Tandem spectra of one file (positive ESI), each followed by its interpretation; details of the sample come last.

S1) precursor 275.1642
95.0857 (307, C7H11+), 105.0700 (545, C8H9+), 119.0857 (537, C9H11+), 133.1014 (304, C10H13+), 145.1013 (409), 147.1171 (481, C11H15+), 157.1015 (458, C12H13+), 159.1171 (375, C12H15+), 169.1014 (567, C13H13+), 183.1180 (320, C14H15+), 187.1119 (414, C13H15O+), 197.1328 (489, C15H17+), 211.1485 (692, C16H19+), 215.1431 (306, C15H19O+), 229.1590 (999, C16H21O+), 243.1749 (555), 257.1537 (726, C17H21O2+), 275.1658 (731, precursor)
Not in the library, but it fragments like Damsin (C=C1C(=O)OC2C1CCC(C)C1CCC(=O)C12C) offset by +26.0157 = +C2H2. That gives C17H22O3 ([M+H]+). Reads as C2H2 more (two carbons and a double bond). Treat the relationship as a lead only. Elutes at 6.3 min.

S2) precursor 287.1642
81.0710 (186), 105.0700 (181, C8H9+), 131.0857 (308), 143.0858 (314, C11H11+), 145.1013 (226), 157.1015 (433, C12H13+), 159.0807 (235, C11H11O+), 183.1169 (379, C14H15+), 185.1326 (422, C14H17+), 195.1170 (939, C15H15+), 199.1483 (224, C15H19+), 209.1329 (999, C16H17+), 213.1276 (671, C15H17O+), 227.1433 (736, C16H19O+), 237.1297 (257), 255.1377 (534, C17H19O2+), 269.1542 (292, C18H21O2+), 287.1636 (947, precursor)
Ion formula C18H23O3+; adduct and structure open. Estimated probability 1.00. Elutes at 5.9 min.

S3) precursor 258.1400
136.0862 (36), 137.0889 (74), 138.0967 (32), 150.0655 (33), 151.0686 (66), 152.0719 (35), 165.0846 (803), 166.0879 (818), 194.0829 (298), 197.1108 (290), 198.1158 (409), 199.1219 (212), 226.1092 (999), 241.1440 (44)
No annotation. Elutes at 5.6 min.

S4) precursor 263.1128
101.0235 (105, C4H5O3+), 111.0078 (57, C5H3O3+), 129.0183 (999, C5H5O4+), 139.0027 (89), 143.0341 (383, C6H7O4+), 171.0290 (49), 185.0811 (439, C9H13O4+)
C11H19O7+; most likely C11H18O7 as [M+H]+. No structure assigned. Estimated probability 1.00. Elutes at 5.7 min.
Possible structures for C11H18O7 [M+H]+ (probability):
- CCCCOC(=O)CC(O)(CC(=O)OC)C(=O)O (in silico) 5%
- CCCCOC(=O)CC(O)(CC(=O)O)C(=O)OC (in silico) 4%
- CCCOC(=O)CC(O)(CC(=O)OC)C(=O)OC 3%
- none of these 88%

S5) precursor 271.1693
115.0755 (192, C6H11O2+), 119.0856 (94, C9H11+), 133.1012 (97, C10H13+), 143.0857 (287, C11H11+), 155.0856 (167, C12H11+), 157.1013 (265, C12H13+), 161.0963 (114, C11H13O+), 169.1013 (290, C13H13+), 179.1069 (91, C11H15O2+), 183.1168 (123, C14H15+), 195.1170 (137, C15H15+), 197.1327 (762, C15H17+), 206.1092 (97, C16H14+•), 207.1016 (98), 211.1488 (220, C16H19+), 221.1334 (214, C17H17+), 239.1445 (490), 271.1696 (999, precursor)
Ion formula C18H23O2+; adduct and structure open. Estimated probability 1.00. Elutes at 6.1 min.

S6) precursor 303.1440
111.0079 (33), 129.0184 (999, C5H5O4+), 139.0028 (112), 147.0290 (62, C5H7O5+), 151.0393 (40, C8H7O3+), 157.0135 (223, C6H5O5+), 183.0656 (124, C9H11O4+), 185.0812 (496, C9H13O4+), 203.0913 (88, C9H15O5+), 247.0969 (115), 285.1505 (40)
Ion formula C14H23O7+; adduct and structure open. Estimated probability 1.00. Elutes at 5.6 min.

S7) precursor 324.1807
101.0599 (119, C5H9O2+), 117.0548 (141, C5H9O3+), 121.0650 (110, C8H9O+), 143.0858 (101, C11H11+), 147.0807 (117, C10H11O+), 157.1018 (105, C12H13+), 159.0808 (131, C11H11O+), 163.0755 (101, C10H11O2+), 171.0806 (194, C12H11O+), 185.0965 (106), 199.1122 (123, C14H15O+), 210.1134 (249, C11H16NO3+), 225.1282 (118, C16H17O+), 243.1384 (184, C16H19O2+), 271.1333 (643, C17H19O3+), 289.1436 (999, C17H21O4+), 307.1536 (174, C17H23O5+), 324.1799 (368, precursor)
Ion formula C17H26NO5+; adduct and structure open. Estimated probability 1.00. Elutes at 6.2 min.

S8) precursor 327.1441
99.0441 (193, C5H7O2+), 109.0649 (146, C7H9O+), 137.0598 (654, C8H9O2+), 187.1118 (223, C13H15O+), 189.0912 (173, C12H13O2+), 203.1067 (232, C13H15O2+), 205.1224 (177, C13H17O2+), 213.0912 (360, C14H13O2+), 215.1068 (148, C14H15O2+), 231.1018 (738, C14H15O3+), 233.1174 (308, C14H17O3+), 241.0861 (374, C15H13O3+), 249.1122 (284, C14H17O4+), 259.0966 (999, C15H15O4+), 267.1226 (172, C14H19O5+), 277.1069 (671, C15H17O5+), 295.1172 (470, C15H19O6+), 313.1280 (523, C15H21O7+)
C16H23O7+; most likely C16H22O7 as [M+H]+. No structure assigned. Estimated probability 0.96. Elutes at 5.8 min.

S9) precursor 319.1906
111.0442 (201, C6H7O2+), 129.0184 (115, C5H5O4+), 143.0342 (39, C6H7O4+), 151.0756 (46, C9H11O2+), 157.1012 (42, C12H13+), 158.0602 (35), 161.0964 (50, C11H13O+), 185.0813 (60, C9H13O4+), 199.1119 (32, C14H15O+), 203.1071 (32, C13H15O2+), 207.1381 (50, C13H19O2+), 231.1014 (32, C14H15O3+), 241.1230 (41, C16H17O2+), 273.1854 (38, C18H25O2+), 287.1022 (104), 291.1955 (418, C18H27O3+), 301.1155 (41), 319.1905 (999, precursor)
Ion formula C19H27O4+; adduct and structure open. Estimated probability 0.99. Elutes at 5.9 min.

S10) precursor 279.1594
145.1014 (49), 147.0806 (124, C10H11O+), 159.0807 (61, C11H11O+), 159.1171 (72, C12H15+), 173.0963 (64, C12H13O+), 176.0708 (117), 177.0740 (73), 185.0813 (81, C9H13O4+), 187.1120 (63, C13H15O+), 201.0911 (85, C13H13O2+), 215.1071 (167, C14H15O2+), 219.0668 (73), 219.1024 (68, C13H15O3+), 219.1383 (999, C14H19O2+), 233.1175 (111, C14H17O3+), 261.1123 (70), 261.1486 (109, C16H21O3+), 279.1588 (335, precursor)
Ion formula C16H23O4+; adduct and structure open. Estimated probability 0.99. Elutes at 5.9 min.

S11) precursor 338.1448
111.0078 (61, C5H3O3+), 129.0184 (999, C5H5O4+), 147.0290 (31), 157.0135 (35), 185.0811 (758, C9H13O4+), 201.0397 (42), 203.0915 (141, C9H15O5+)
C13H24NO9+; most likely C13H20O9 as [M+NH4]+. No structure assigned. Estimated probability 0.99. Elutes at 6.2 min.
Possible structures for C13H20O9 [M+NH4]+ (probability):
- CCCCOC(=O)CC(O)(CC(=O)OC(C)C(=O)O)C(=O)O (in silico) 10%
- CCOC(=O)CC(O)(CC(=O)OCC(=O)OC)C(=O)OCC 4%
- none of these 86%

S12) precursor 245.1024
101.0235 (136, C4H5O3+), 111.0078 (49, C5H3O3+), 119.0341 (115, C4H7O4+), 129.0184 (999, C5H5O4+), 139.0028 (56), 143.0341 (306, C6H7O4+), 185.0811 (129, C9H13O4+)
Ion formula C11H17O6+; adduct and structure open. Class: Carboxylic acids and derivatives. Estimated probability 1.00. Elutes at 5.7 min.

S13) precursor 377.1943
95.0858 (17, C7H11+), 105.0699 (18, C8H9+), 107.0858 (20, C8H11+), 109.0650 (18, C7H9O+), 119.0858 (19, C9H11+), 145.1013 (17), 147.0803 (17, C10H11O+), 157.1016 (19, C12H13+), 171.1171 (19, C13H15+), 179.0682 (148, C8H12NaO3+), 199.1118 (18, C14H15O+), 213.1279 (17), 221.1151 (71, C11H18NaO3+), 277.1043 (31, C13H18NaO5+), 331.1561 (19), 359.1452 (23), 359.1896 (19), 377.1961 (999, precursor)
C19H30NaO6+; most likely C19H30O6 as [M+Na]+. No structure assigned. Estimated probability 0.93. Elutes at 6.3 min.

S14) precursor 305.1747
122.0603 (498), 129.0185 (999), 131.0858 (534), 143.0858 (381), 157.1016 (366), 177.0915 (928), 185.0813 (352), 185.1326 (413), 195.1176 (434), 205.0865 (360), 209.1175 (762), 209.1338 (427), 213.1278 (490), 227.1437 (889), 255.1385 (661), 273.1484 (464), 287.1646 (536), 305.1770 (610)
No confident match or formula. Elutes at 5.5 min.

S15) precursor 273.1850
81.0701 (178, C6H9+), 93.0700 (176, C7H9+), 115.0755 (195, C6H11O2+), 119.0856 (200, C9H11+), 131.0857 (250), 143.0858 (165, C11H11+), 145.1013 (803), 157.1014 (339, C12H13+), 159.1170 (181, C12H15+), 163.0755 (162, C10H11O2+), 171.1170 (186, C13H15+), 197.1328 (177, C15H17+), 199.1483 (802, C15H19+), 209.0968 (183), 213.1639 (241, C16H21+), 223.1487 (309, C17H19+), 241.1592 (461, C17H21O+), 273.1849 (999, precursor)
Ion formula C18H25O2+; adduct and structure open. Estimated probability 0.96. Elutes at 6.3 min.

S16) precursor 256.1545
85.0286 (253, C4H5O2+), 95.0856 (154, C7H11+), 97.0649 (134, C6H9O+), 107.0856 (138, C8H11+), 121.0649 (83, C8H9O+), 125.0962 (446, C8H13O+), 137.0962 (409, C9H13O+), 139.0755 (135, C8H11O2+), 153.0911 (117, C9H13O2+), 155.1067 (120, C9H15O2+), 161.0962 (149, C11H13O+), 163.0755 (170, C10H11O2+), 179.1068 (304, C11H15O2+), 181.0861 (99, C10H13O3+), 197.1173 (237, C11H17O3+), 203.1068 (122, C13H15O2+), 221.1176 (485, C13H17O3+), 239.1280 (999, C13H19O4+)
C13H22NO4+; most likely C13H18O4 as [M+NH4]+. No structure assigned. Estimated probability 0.99. Elutes at 6.1 min.

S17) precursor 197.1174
93.0700 (132, C7H9+), 95.0493 (106, C6H7O+), 95.0856 (233, C7H11+), 105.0700 (276, C8H9+), 107.0856 (122, C8H11+), 109.0649 (352, C7H9O+), 109.1013 (161, C8H13+), 119.0857 (376, C9H11+), 123.0806 (326, C8H11O+), 133.1014 (164, C10H13+), 135.1170 (151), 137.0600 (184, C8H9O2+), 137.0963 (999, C9H13O+), 147.0806 (181, C10H11O+), 161.0963 (99, C11H13O+), 165.0913 (220, C10H13O2+), 179.1069 (434, C11H15O2+), 197.1173 (626, precursor)
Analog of Methyl jasmonate (CCC=CCC1C(=O)CCC1CC(=O)OC); mass difference -28.0313, -C2H4. That gives C11H16O3 ([M+H]+). The scaffold is a hypothesis. May be an in-source fragment of S16. Elutes at 6.1 min.

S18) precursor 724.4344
87.0443 (99, C4H7O2+), 89.0599 (444, C4H9O2+), 117.0548 (999, C5H9O3+), 133.0862 (290, C6H13O3+), 161.0812 (105, C7H13O4+), 177.1124 (61, C8H17O4+)
C31H66NO17+; most likely C31H62O17 as [M+NH4]+. No structure assigned. Estimated probability 0.96. Elutes at 5.5 min.
Possible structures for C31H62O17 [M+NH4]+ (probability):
- COC(=O)COCCOCCOCCOCCOCCOCCOCCOCCOCCOCCOCCOCCOCCOCCO 44%
- O=C(O)CCOCCOCCOCCOCCOCCOCCOCCOCCOCCOCCOCCOCCOCCOCCO 9%
- none of these 47%

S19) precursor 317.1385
157.1013 (121, C12H13+), 183.1169 (141, C14H15+), 191.0704 (190, C11H11O3+), 195.1168 (154, C15H15+), 197.0962 (208, C14H13O+), 198.1039 (106, C14H14O+•), 211.1120 (519, C15H15O+), 213.1276 (192, C15H17O+), 215.1069 (202, C14H15O2+), 223.0954 (150), 225.0915 (186, C15H13O2+), 229.1225 (276, C15H17O2+), 239.1069 (487, C16H15O2+), 243.1016 (450, C15H15O3+), 257.1173 (999, C16H17O3+), 267.1014 (266, C17H15O3+), 285.1118 (290, C17H17O4+), 317.1400 (217, precursor)
Ion formula C18H21O5+; adduct and structure open. Estimated probability 1.00. Elutes at 6.1 min.

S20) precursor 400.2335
79.0544 (35), 93.0700 (33), 97.0649 (37), 121.1014 (67, C9H13+), 123.0806 (82, C8H11O+), 131.0857 (64), 139.0755 (152, C8H11O2+), 148.1122 (244, C10H14N+), 149.0963 (225, C10H13O+), 156.1023 (44, C8H14NO2+), 166.1229 (999, C10H16NO+), 167.1069 (79, C10H15O2+), 184.1337 (41, C10H18NO2+), 216.1236 (39), 346.2025 (36), 364.2124 (545, C20H30NO5+), 365.1600 (44), 382.2231 (102, C20H32NO6+)
Ion formula C20H34NO7+; adduct and structure open. Estimated probability 1.00. Elutes at 5.8 min.

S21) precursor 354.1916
95.0492 (317, C6H7O+), 167.0706 (201, C9H11O3+), 178.1592 (999, C12H20N+), 183.1017 (71, C10H15O3+), 189.0910 (87, C12H13O2+), 217.1226 (86, C14H17O2+), 218.1542 (92, C14H20NO+), 227.1069 (84, C15H15O2+), 241.1226 (154, C16H17O2+), 245.1174 (95, C15H17O3+), 259.1331 (129, C16H19O3+), 269.1173 (200, C17H17O3+), 287.1276 (171, C17H19O4+), 318.1704 (231, C18H24NO4+), 319.1540 (264, C18H23O5+), 336.1812 (136, C18H26NO5+), 337.1647 (250, C18H25O6+), 354.1924 (109, precursor)
Ion formula C18H28NO6+; adduct and structure open. Estimated probability 0.99. Elutes at 6.0 min.

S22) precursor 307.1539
93.0700 (550, C7H9+), 105.0700 (657, C8H9+), 107.0856 (493, C8H11+), 119.0856 (527, C9H11+), 131.0856 (589), 133.1013 (563, C10H13+), 143.0857 (946, C11H11+), 145.1013 (688), 149.0599 (542, C9H9O2+), 157.1013 (999, C12H13+), 161.0963 (438, C11H13O+), 171.1170 (576, C13H15+), 189.0911 (469, C12H13O2+), 197.1326 (845, C15H17+), 215.1433 (590, C15H19O+), 225.1276 (598, C16H17O+), 243.1381 (902, C16H19O2+), 271.1340 (526, C17H19O3+)
Ion formula C17H23O5+; adduct and structure open. Estimated probability 1.00. Elutes at 6.0 min.

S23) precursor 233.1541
85.0287 (76, C4H5O2+), 87.0443 (100, C4H7O2+), 91.0544 (89, C7H7+), 105.0701 (104, C8H9+), 117.0701 (211, C9H9+), 119.0857 (114, C9H11+), 131.0858 (234), 145.1014 (147), 147.0555 (271), 155.0859 (107, C12H11+), 157.1016 (125, C12H13+), 159.0813 (68, C11H11O+), 159.1172 (999, C12H15+), 173.0965 (115, C12H13O+), 173.1328 (282, C13H17+), 183.1171 (199, C14H15+), 201.1278 (412, C14H17O+), 233.1537 (460, precursor)
Ion formula C15H21O2+; adduct and structure open. Estimated probability 1.00. Elutes at 5.4 min.

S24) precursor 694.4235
87.0443 (999, C4H7O2+), 89.0599 (290, C4H9O2+), 131.0707 (51, C6H11O3+), 133.0862 (187, C6H13O3+), 177.1126 (53, C8H17O4+), 219.1232 (37)
C30H64NO16+; most likely C30H60O16 as [M+NH4]+. No structure assigned. Estimated probability 0.98. Elutes at 5.5 min.
Possible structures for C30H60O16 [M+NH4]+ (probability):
- CC(=O)OCCOCCOCCOCCOCCOCCOCCOCCOCCOCCOCCOCCOCCOCCO (in silico) 18%
- none of these 82%

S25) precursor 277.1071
121.0286 (999, C7H5O2+), 121.0649 (83, C8H9O+), 123.0442 (184, C7H7O2+), 135.0806 (115, C9H11O+), 161.0962 (51, C11H13O+), 171.0807 (79, C12H11O+), 173.0963 (30), 183.0656 (115, C9H11O4+), 185.0964 (44, C13H13O+), 189.0913 (174, C12H13O2+), 213.0909 (63, C14H13O2+), 215.1070 (35), 217.0863 (315, C13H13O3+), 231.1019 (208, C14H15O3+), 245.1281 (59), 259.0966 (232, C15H15O4+), 277.1069 (64, precursor)
Ion formula C15H17O5+; adduct and structure open. Estimated probability 1.00. Elutes at 5.8 min.

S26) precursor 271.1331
119.0857 (520, C9H11+), 133.1014 (397, C10H13+), 147.0806 (419, C10H11O+), 155.0706 (362, C8H11O3+), 161.0964 (643, C11H13O+), 165.0913 (444, C10H13O2+), 175.0757 (499, C11H11O2+), 179.0709 (607, C10H11O3+), 179.1068 (727, C11H15O2+), 189.0913 (550, C12H13O2+), 193.0865 (540, C11H13O3+), 193.1228 (367), 197.1331 (442, C15H17+), 207.1015 (592, C12H15O3+), 211.1331 (470), 221.0819 (444), 229.1227 (999, C15H17O2+), 271.1338 (979, precursor)
Ion formula C17H19O3+; adduct and structure open. Estimated probability 0.99. Elutes at 6.2 min.

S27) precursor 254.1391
85.0650 (88, C5H9O+), 124.0760 (79, C7H10NO+), 127.0756 (121, C7H11O2+), 128.1187 (101), 138.0549 (83, C7H8NO2+), 162.0911 (171, C10H12NO+), 176.1064 (145, C11H14NO+), 178.1316 (81), 180.0656 (235, C9H10NO3+), 186.1242 (234), 190.0501 (88), 194.0812 (368, C10H12NO3+), 204.1025 (84, C12H14NO2+), 222.0773 (332), 222.1120 (151, C12H16NO3+), 236.1286 (999, C13H18NO3+), 236.1726 (228), 254.1405 (410, precursor)
Ion formula C13H20NO4+; adduct and structure open. Estimated probability 1.00. Elutes at 5.3 min.

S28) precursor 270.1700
101.0599 (145, C5H9O2+), 111.0441 (116, C6H7O2+), 118.0863 (144, C5H12NO2+), 153.0915 (305, C9H13O2+), 178.0868 (141), 192.1391 (104, C12H18NO+), 206.0824 (85), 206.1271 (136), 210.1131 (172, C11H16NO3+), 220.1056 (114), 220.1343 (137, C13H18NO2+), 235.1332 (110, C14H19O3+), 238.1077 (308), 238.1432 (231, C13H20NO3+), 252.1307 (143), 252.1595 (999, C14H22NO3+), 253.1445 (107, C14H21O4+), 270.1685 (479, precursor)
Ion formula C14H24NO4+; adduct and structure open. Estimated probability 0.99. Elutes at 5.5 min.

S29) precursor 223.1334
93.0701 (90, C7H9+), 107.0857 (186, C8H11+), 121.1013 (266, C9H13+), 123.0442 (153, C7H7O2+), 131.0857 (82), 135.0807 (97, C9H11O+), 135.1170 (260, C10H15+), 145.1014 (245), 149.0964 (479, C10H13O+), 163.0754 (92, C10H11O2+), 163.1120 (999, C11H15O+), 167.0706 (70, C9H11O3+), 173.0963 (79, C12H13O+), 177.0913 (70, C11H13O2+), 191.0341 (225), 191.1069 (417, C12H15O2+), 205.1223 (143, C13H17O2+), 223.1329 (456, precursor)
Ion formula C13H19O3+; adduct and structure open. Estimated probability 1.00. Elutes at 5.5 min.

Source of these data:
Source given for the study: environmental samples
Acquired on: Q Exactive
Study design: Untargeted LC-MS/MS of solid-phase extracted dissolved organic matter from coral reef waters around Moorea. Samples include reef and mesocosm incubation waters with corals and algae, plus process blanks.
Setting: coral reef, Moorea
Material: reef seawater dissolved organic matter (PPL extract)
Extract: solid-phase extraction (PPL)
Dataset: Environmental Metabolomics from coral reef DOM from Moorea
